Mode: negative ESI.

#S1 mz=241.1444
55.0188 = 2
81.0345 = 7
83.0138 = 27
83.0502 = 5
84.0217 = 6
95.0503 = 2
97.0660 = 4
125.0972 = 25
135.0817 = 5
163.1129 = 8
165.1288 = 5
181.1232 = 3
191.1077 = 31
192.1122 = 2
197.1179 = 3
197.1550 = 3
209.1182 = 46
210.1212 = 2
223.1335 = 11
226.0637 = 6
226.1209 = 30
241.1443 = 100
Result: C13H21O4-; most likely C13H22O4 as [M-H]-. No structure assigned. Estimated probability 0.99. Energy setting: 27.5.
Peak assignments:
  55.0188 C3H3O-
  81.0345 C5H5O-
  83.0138 C4H3O2-
  83.0502 C5H7O-
  95.0503 C6H7O-
  97.0660 C6H9O-
  125.0972 C8H13O-
  135.0817 C9H11O-
  163.1129 C11H15O- (loss of C2H6O3)
  165.1288 C11H17O- (loss of C2H4O3)
  181.1232 C11H17O2- (loss of C2H4O2)
  191.1077 C12H15O2- (loss of CH6O2)
  197.1179 C11H17O3- (loss of C2H4O)
  197.1550 C12H21O2- (loss of CO2)
  209.1182 C12H17O3- (loss of CH4O)
  223.1335 C13H19O3- (loss of H2O)
  226.1209 C12H18O4-•
  241.1443 C13H21O4- (precursor)

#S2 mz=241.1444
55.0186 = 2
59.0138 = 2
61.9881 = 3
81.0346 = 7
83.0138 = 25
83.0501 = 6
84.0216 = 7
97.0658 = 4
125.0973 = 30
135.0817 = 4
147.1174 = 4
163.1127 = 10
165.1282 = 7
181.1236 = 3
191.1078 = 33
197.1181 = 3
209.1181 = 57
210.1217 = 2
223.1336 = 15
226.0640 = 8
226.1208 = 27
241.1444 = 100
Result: C13H21O4-; most likely C13H22O4 as [M-H]-. No structure assigned. Estimated probability 0.99. Energy setting: 27.5.
Peak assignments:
  81.0346 C5H5O-
  83.0138 C4H3O2-
  83.0501 C5H7O-
  97.0658 C6H9O-
  125.0973 C8H13O-
  135.0817 C9H11O-
  147.1174 C11H15- (loss of C2H6O4)
  163.1127 C11H15O- (loss of C2H6O3)
  165.1282 C11H17O- (loss of C2H4O3)
  181.1236 C11H17O2- (loss of C2H4O2)
  191.1078 C12H15O2- (loss of CH6O2)
  197.1181 C11H17O3- (loss of C2H4O)
  209.1181 C12H17O3- (loss of CH4O)
  223.1336 C13H19O3- (loss of H2O)
  226.1208 C12H18O4-•
  241.1444 C13H21O4- (precursor)

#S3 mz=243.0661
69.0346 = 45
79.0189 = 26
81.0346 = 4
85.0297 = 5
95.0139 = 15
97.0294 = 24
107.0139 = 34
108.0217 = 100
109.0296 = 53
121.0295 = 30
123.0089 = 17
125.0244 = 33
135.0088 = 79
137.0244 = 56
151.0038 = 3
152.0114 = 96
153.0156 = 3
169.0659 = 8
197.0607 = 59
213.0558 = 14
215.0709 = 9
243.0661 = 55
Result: Composition C14H11O4-; not identified further. Class: Benzene and substituted derivatives. Estimated probability 1.00. Energy setting: 27.5.
Peak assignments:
  69.0346 C4H5O-
  79.0189 C5H3O-
  81.0346 C5H5O-
  85.0297 C4H5O2-
  95.0139 C5H3O2-
  97.0294 C5H5O2-
  108.0217 C6H4O2-•
  109.0296 C6H5O2-
  121.0295 C7H5O2-
  125.0244 C6H5O3-
  137.0244 C7H5O3-
  152.0114 C7H4O4-•
  169.0659 C12H9O- (loss of C2H2O3)
  197.0607 C13H9O2- (loss of CH2O2)
  213.0558 C13H9O3- (loss of CH2O)
  215.0709 C13H11O3- (loss of CO)
  243.0661 C14H11O4- (precursor)

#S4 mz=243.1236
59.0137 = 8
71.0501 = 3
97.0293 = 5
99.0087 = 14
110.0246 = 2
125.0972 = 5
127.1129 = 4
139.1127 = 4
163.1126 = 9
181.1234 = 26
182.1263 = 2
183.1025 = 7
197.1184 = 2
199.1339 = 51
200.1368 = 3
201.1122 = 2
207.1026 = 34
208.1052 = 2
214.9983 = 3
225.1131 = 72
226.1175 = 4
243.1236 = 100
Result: Putatively 4-Oxododecanedioic acid (C12H20O5, [M-H]-): O=C(O)CCCCCCCC(=O)CCC(=O)O. Belongs to Organic acids and derivatives > Keto acids and derivatives. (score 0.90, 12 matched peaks). Energy setting: 27.5.
Peak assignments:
  59.0137 C2H3O2- acetate or sugar cross-ring ion
  71.0501 C4H7O-
  97.0293 C5H5O2-
  99.0087 C4H3O3- (piece *C(=O)CCC(=O)O)
  125.0972 C8H13O-
  163.1126 C11H15O- (loss of CH4O4)
  181.1234 C11H17O2- (loss of CH2O3)
  183.1025 C10H15O3- (loss of C2H4O2)
  197.1184 C11H17O3- (loss of CH2O2)
  199.1339 C11H19O3- (loss of CO2)
  207.1026 C12H15O3- (loss of 2 H2O)
  225.1131 C12H17O4- (loss of H2O)
  243.1236 C12H19O5- (precursor)

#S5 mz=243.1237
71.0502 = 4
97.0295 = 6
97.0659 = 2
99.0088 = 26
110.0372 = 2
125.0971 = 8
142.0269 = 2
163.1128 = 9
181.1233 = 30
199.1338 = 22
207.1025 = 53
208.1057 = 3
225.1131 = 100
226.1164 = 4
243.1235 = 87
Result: Level 2: 4-Oxododecanedioic acid | C12H20O5 | [M-H]- | O=C(O)CCCCCCCC(=O)CCC(=O)O. (Organic acids and derivatives > Keto acids and derivatives). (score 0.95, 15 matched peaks). Energy setting: 27.5.
Peak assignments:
  71.0502 C4H7O-
  97.0295 C5H5O2-
  97.0659 C6H9O-
  99.0088 C4H3O3- (piece *C(=O)CCC(=O)O)
  125.0971 C8H13O-
  163.1128 C11H15O- (loss of CH4O4)
  181.1233 C11H17O2- (loss of CH2O3)
  199.1338 C11H19O3- (loss of CO2)
  207.1025 C12H15O3- (loss of 2 H2O)
  225.1131 C12H17O4- (loss of H2O)
  243.1235 C12H19O5- (precursor)

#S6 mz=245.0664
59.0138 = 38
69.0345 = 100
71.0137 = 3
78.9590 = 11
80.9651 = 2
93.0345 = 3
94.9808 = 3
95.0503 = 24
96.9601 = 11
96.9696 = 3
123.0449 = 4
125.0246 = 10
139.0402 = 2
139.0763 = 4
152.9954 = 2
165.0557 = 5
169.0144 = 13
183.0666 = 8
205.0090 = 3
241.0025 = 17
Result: C10H13O7-; most likely C10H14O7 as [M-H]-. No structure assigned. Estimated probability 0.80. Energy setting: 27.5.
Peak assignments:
  59.0138 C2H3O2-
  69.0345 C4H5O-
  95.0503 C6H7O-
  125.0246 C6H5O3-
  139.0763 C8H11O2-
  165.0557 C9H9O3- (loss of CH4O4)
  169.0144 C7H5O5- (loss of C3H8O2)
  183.0666 C9H11O4- (loss of CH2O3)

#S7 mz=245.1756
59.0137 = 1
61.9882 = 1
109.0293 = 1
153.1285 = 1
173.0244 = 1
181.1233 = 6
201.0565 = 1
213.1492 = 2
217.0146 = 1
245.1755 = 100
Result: Composition C13H25O4-; not identified further. Estimated probability 0.97. Energy setting: 27.5.
Peak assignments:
  59.0137 C2H3O2-
  109.0293 C6H5O2-
  153.1285 C10H17O- (loss of C3H8O3)
  181.1233 C11H17O2- (loss of C2H8O2)
  213.1492 C12H21O3- (loss of CH4O)
  245.1755 C13H25O4- (precursor)

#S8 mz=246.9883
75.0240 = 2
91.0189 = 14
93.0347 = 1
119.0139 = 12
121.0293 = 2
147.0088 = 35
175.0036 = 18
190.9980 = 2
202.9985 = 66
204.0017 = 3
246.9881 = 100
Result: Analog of Brevifolincarboxylic acid (O=C1CC(C(=O)O)c2c1oc(=O)c1cc(O)c(O)c(O)c21); mass difference -44.0262, -C2H4O. So [M-H]- of C11H4O7. The scaffold is a hypothesis. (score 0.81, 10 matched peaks). Energy setting: 27.5.

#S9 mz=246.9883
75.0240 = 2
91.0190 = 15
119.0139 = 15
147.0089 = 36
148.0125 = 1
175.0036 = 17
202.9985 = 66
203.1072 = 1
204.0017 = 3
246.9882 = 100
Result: C11H3O7-; most likely C11H4O7 as [M-H]-. No structure assigned. Estimated probability 0.99. Energy setting: 27.5.
Structure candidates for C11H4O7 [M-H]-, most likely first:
  O=C1Cc2c(c3oc(=O)oc3c3oc(=O)oc23)C1 0.07
  8-(hydroxymethyl)furo[3,4-f][2]benzofuran-1,3,5,7-tetrone, O=c1oc(=O)c2c(CO)c3c(=O)oc(=O)c3cc12 0.05
  8-methoxyfuro[3,4-f][2]benzofuran-1,3,5,7-tetrone, COc1c2c(=O)oc(=O)c2cc2c(=O)oc(=O)c12 0.03
  something else 0.85

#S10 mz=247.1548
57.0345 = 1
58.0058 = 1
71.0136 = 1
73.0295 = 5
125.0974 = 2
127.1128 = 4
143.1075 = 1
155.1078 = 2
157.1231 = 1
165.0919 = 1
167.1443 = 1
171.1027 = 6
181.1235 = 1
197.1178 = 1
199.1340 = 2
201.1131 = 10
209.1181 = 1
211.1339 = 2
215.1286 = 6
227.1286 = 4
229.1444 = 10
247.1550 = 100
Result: C12H23O5-; most likely C12H24O5 as [M-H]-. No structure assigned. Estimated probability 0.97. Energy setting: 27.5.
Structure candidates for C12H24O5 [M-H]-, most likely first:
  O=C(O)CCCCCCCC(O)C(O)CCO (in silico) 0.12
  CC(O)C(O)C(O)CCCCCCCC(=O)O (in silico) 0.06
  something else 0.82
Peak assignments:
  57.0345 C3H5O-
  71.0136 C3H3O2-
  73.0295 C3H5O2-
  125.0974 C8H13O-
  127.1128 C8H15O-
  143.1075 C8H15O2-
  155.1078 C9H15O2- (loss of C3H8O3)
  157.1231 C9H17O2- (loss of C3H6O3)
  165.0919 C10H13O2- (loss of C2H10O3)
  167.1443 C11H19O- (loss of CH4O4)
  171.1027 C9H15O3- (loss of C3H8O2)
  181.1235 C11H17O2- (loss of CH6O3)
  197.1178 C11H17O3- (loss of CH6O2)
  199.1340 C11H19O3- (loss of CH4O2)
  201.1131 C10H17O4- (loss of C2H6O)
  211.1339 C12H19O3- (loss of 2 H2O)
  215.1286 C11H19O4- (loss of CH4O)
  229.1444 C12H21O4- (loss of H2O)
  247.1550 C12H23O5- (precursor)

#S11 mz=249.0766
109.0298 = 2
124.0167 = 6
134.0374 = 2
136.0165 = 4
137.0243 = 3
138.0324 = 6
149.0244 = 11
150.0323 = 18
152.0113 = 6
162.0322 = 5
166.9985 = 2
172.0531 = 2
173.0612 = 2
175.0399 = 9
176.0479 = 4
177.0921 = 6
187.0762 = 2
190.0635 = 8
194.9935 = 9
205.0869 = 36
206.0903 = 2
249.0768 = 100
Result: Composition C13H13O5-; not identified further. Estimated probability 1.00. Energy setting: 27.5.
Peak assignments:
  109.0298 C6H5O2-
  124.0167 C6H4O3-•
  136.0165 C7H4O3-•
  137.0243 C7H5O3-
  138.0324 C7H6O3-•
  149.0244 C8H5O3-
  150.0323 C8H6O3-•
  152.0113 C7H4O4-•
  162.0322 C9H6O3-•
  173.0612 C11H9O2- (loss of C2H4O3)
  175.0399 C10H7O3- (loss of C3H6O2)
  176.0479 C10H8O3-•
  177.0921 C11H13O2- (loss of C2O3)
  187.0762 C12H11O2- (loss of CH2O3)
  190.0635 C11H10O3-•
  205.0869 C12H13O3- (loss of CO2)
  249.0768 C13H13O5- (precursor)

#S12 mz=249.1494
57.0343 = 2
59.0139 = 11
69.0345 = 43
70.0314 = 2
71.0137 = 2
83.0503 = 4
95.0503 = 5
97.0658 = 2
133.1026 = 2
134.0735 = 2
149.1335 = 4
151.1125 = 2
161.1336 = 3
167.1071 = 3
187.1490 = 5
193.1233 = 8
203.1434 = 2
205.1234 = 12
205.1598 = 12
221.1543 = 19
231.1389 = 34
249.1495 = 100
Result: Composition C15H21O3-; not identified further. Class: Fatty Acyls. Estimated probability 1.00. Energy setting: 27.5.
Peak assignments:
  57.0343 C3H5O-
  59.0139 C2H3O2-
  69.0345 C4H5O-
  71.0137 C3H3O2-
  83.0503 C5H7O-
  95.0503 C6H7O-
  97.0658 C6H9O-
  133.1026 C10H13-
  149.1335 C11H17-
  151.1125 C10H15O- (loss of C5H6O2)
  161.1336 C12H17- (loss of C3H4O3)
  187.1490 C14H19- (loss of CH2O3)
  193.1233 C12H17O2- (loss of C3H4O)
  205.1234 C13H17O2- (loss of C2H4O)
  205.1598 C14H21O- (loss of CO2)
  221.1543 C14H21O2- (loss of CO)
  231.1389 C15H19O2- (loss of H2O)
  249.1495 C15H21O3- (precursor)

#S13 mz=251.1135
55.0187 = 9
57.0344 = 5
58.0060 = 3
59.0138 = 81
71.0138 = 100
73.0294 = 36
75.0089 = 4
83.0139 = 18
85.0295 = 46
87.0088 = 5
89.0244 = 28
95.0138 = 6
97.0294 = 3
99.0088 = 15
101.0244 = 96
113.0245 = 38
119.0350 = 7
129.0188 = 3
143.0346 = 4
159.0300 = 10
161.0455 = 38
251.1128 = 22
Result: Composition C10H19O7-; not identified further. Estimated probability 1.00. Energy setting: 27.5.
Peak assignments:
  55.0187 C3H3O-
  57.0344 C3H5O-
  59.0138 C2H3O2-
  71.0138 C3H3O2-
  73.0294 C3H5O2-
  83.0139 C4H3O2-
  85.0295 C4H5O2-
  87.0088 C3H3O3-
  89.0244 C3H5O3-
  95.0138 C5H3O2-
  99.0088 C4H3O3-
  101.0244 C4H5O3-
  113.0245 C5H5O3-
  119.0350 C4H7O4-
  161.0455 C6H9O5- (loss of C4H10O2)
  251.1128 C10H19O7- (precursor)

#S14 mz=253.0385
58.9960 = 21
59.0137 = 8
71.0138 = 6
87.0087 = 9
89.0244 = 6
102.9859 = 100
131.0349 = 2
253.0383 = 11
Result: C8H13O7S-; most likely C8H14O7S as [M-H]-. No structure assigned. Class: Organooxygen compounds. Estimated probability 0.96. Energy setting: 27.5.
Structure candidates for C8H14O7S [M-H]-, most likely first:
  O=C(O)C1(S)CC(O)C(O)C(C(O)CO)O1 0.13
  O=C(O)C(CS)OC1OCC(O)C(O)C1O (in silico) 0.12
  something else 0.75
Peak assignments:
  58.9960 C2H3S-
  59.0137 C2H3O2-
  71.0138 C3H3O2-
  87.0087 C3H3O3-
  89.0244 C3H5O3-
  102.9859 C3H3O2S-
  253.0383 C8H13O7S- (precursor)

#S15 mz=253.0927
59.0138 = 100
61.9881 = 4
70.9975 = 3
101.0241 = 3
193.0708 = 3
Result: C9H17O8-; most likely C9H18O8 as [M-H]-. No structure assigned. Estimated probability 0.91. Energy setting: 27.5.
Peak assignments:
  59.0138 C2H3O2-

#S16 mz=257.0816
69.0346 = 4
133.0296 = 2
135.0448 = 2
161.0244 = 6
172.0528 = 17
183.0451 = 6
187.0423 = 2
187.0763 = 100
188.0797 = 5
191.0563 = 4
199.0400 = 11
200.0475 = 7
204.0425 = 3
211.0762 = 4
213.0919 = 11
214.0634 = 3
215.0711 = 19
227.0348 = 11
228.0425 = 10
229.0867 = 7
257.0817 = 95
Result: C15H13O4-; most likely C15H14O4 as [M-H]-. No structure assigned. Estimated probability 0.98. Energy setting: 27.5.
Peak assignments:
  161.0244 C9H5O3- (loss of C6H8O)
  172.0528 C11H8O2-•
  183.0451 C12H7O2- (loss of C3H6O2)
  187.0763 C12H11O2- (loss of C3H2O2)
  199.0400 C12H7O3- (loss of C3H6O)
  213.0919 C14H13O2- (loss of CO2)
  215.0711 C13H11O3- (loss of C2H2O)
  227.0348 C13H7O4- (loss of C2H6)
  228.0425 C13H8O4-•
  229.0867 C14H13O3- (loss of CO)
  257.0817 C15H13O4- (precursor)

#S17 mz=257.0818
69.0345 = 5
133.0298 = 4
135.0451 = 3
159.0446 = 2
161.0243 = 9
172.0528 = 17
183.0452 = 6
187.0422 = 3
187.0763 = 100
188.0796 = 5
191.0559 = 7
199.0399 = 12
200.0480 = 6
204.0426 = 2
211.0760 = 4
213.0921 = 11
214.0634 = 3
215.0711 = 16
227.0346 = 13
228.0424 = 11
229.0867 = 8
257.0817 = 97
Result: C15H13O4-; most likely C15H14O4 as [M-H]-. No structure assigned. Estimated probability 0.98. Energy setting: 27.5.
Peak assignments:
  69.0345 C4H5O-
  161.0243 C9H5O3- (loss of C6H8O)
  172.0528 C11H8O2-•
  183.0452 C12H7O2- (loss of C3H6O2)
  187.0763 C12H11O2- (loss of C3H2O2)
  199.0399 C12H7O3- (loss of C3H6O)
  213.0921 C14H13O2- (loss of CO2)
  215.0711 C13H11O3- (loss of C2H2O)
  227.0346 C13H7O4- (loss of C2H6)
  228.0424 C13H8O4-•
  229.0867 C14H13O3- (loss of CO)
  257.0817 C15H13O4- (precursor)

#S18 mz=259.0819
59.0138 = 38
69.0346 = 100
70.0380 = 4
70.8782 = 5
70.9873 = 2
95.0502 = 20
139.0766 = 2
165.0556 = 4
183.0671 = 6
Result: Composition C11H15O7-; not identified further. Estimated probability 0.98. Energy setting: 27.5.
Peak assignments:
  59.0138 C2H3O2-
  69.0346 C4H5O-
  95.0502 C6H7O-
  165.0556 C9H9O3- (loss of C2H6O4)
  183.0671 C9H11O4- (loss of C2H4O3)

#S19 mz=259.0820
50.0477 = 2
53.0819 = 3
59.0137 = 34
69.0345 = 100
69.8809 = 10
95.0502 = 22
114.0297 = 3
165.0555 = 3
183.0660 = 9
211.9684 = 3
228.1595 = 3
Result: Composition C11H15O7-; not identified further. Estimated probability 0.98. Energy setting: 27.5.
Peak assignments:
  59.0137 C2H3O2-
  69.0345 C4H5O-
  95.0502 C6H7O-
  183.0660 C9H11O4- (loss of C2H4O3)

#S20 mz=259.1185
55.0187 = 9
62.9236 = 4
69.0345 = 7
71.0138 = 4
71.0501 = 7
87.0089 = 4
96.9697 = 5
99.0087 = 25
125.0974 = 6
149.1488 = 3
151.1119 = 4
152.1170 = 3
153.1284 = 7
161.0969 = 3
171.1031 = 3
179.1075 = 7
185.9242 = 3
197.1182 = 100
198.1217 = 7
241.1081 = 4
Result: C12H19O6-; most likely C12H20O6 as [M-H]-. No structure assigned. Estimated probability 0.99. Energy setting: 27.5.
Peak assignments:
  55.0187 C3H3O-
  69.0345 C4H5O-
  71.0501 C4H7O-
  99.0087 C4H3O3-
  125.0974 C8H13O-
  153.1284 C10H17O-
  179.1075 C11H15O2- (loss of CH4O4)
  197.1182 C11H17O3- (loss of CH2O3)
  241.1081 C12H17O5- (loss of H2O)

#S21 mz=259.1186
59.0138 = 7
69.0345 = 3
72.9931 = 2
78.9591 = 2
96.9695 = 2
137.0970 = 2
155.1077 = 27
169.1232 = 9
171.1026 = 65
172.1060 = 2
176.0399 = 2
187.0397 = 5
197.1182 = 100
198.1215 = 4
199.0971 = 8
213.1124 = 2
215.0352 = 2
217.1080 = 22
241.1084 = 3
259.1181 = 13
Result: C12H19O6-; most likely C12H20O6 as [M-H]-. No structure assigned. Estimated probability 0.96. Energy setting: 27.5.
Structure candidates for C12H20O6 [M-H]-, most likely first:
  O=C(O)CCCCCCCC1OC(=O)C(O)C1O (in silico) 0.11
  8-[(2S,4S)-2,4-dihydroxy-3-oxooxolan-2-yl]octanoic acid, O=C(O)CCCCCCCC1(O)OCC(O)C1=O 0.06
  something else 0.83
Peak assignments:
  59.0138 C2H3O2-
  155.1077 C9H15O2-
  169.1232 C10H17O2- (loss of C2H2O4)
  171.1026 C9H15O3- (loss of C3H4O3)
  197.1182 C11H17O3- (loss of CH2O3)
  199.0971 C10H15O4- (loss of C2H4O2)
  217.1080 C10H17O5- (loss of C2H2O)
  259.1181 C12H19O6- (precursor)

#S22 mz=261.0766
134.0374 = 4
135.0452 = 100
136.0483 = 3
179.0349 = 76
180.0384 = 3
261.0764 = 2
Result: C14H13O5-; most likely C14H14O5 as [M-H]-. No structure assigned. Estimated probability 0.86. Energy setting: 27.5.
Peak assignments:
  135.0452 C8H7O2-
  179.0349 C9H7O4- (loss of C5H6O)
  261.0764 C14H13O5- (precursor)

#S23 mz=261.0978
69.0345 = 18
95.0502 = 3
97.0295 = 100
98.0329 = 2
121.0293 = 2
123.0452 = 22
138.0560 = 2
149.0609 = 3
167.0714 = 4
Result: C11H17O7-; most likely C11H18O7 as [M-H]-. No structure assigned. Estimated probability 0.87. Energy setting: 27.5.
Peak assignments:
  69.0345 C4H5O-
  97.0295 C5H5O2-
  123.0452 C7H7O2-
  167.0714 C9H11O3- (loss of C2H6O4)

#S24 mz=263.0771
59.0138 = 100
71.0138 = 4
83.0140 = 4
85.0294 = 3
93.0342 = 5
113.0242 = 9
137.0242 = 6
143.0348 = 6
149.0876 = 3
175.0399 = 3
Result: C10H15O8-; most likely C10H16O8 as [M-H]-. No structure assigned. Estimated probability 0.78. Energy setting: 27.5.
Peak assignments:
  59.0138 C2H3O2-
  83.0140 C4H3O2-
  93.0342 C6H5O-
  113.0242 C5H5O3-
  137.0242 C7H5O3-
  143.0348 C6H7O4-

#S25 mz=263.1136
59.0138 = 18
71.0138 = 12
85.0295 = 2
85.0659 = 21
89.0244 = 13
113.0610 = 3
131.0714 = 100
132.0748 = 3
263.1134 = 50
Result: C11H19O7-; most likely C11H20O7 as [M-H]-. No structure assigned. Estimated probability 0.99. Energy setting: 27.5.
Peak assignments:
  59.0138 C2H3O2-
  71.0138 C3H3O2-
  85.0659 C5H9O-
  89.0244 C3H5O3-
  131.0714 C6H11O3-
  263.1134 C11H19O7- (precursor)

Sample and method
Species named by the depositors: Nyssa sinensis
Mass spectrometer: Q Exactive
Study: Reference metabolome of Nyssa sinensis, several tissues, redundant spectra removed
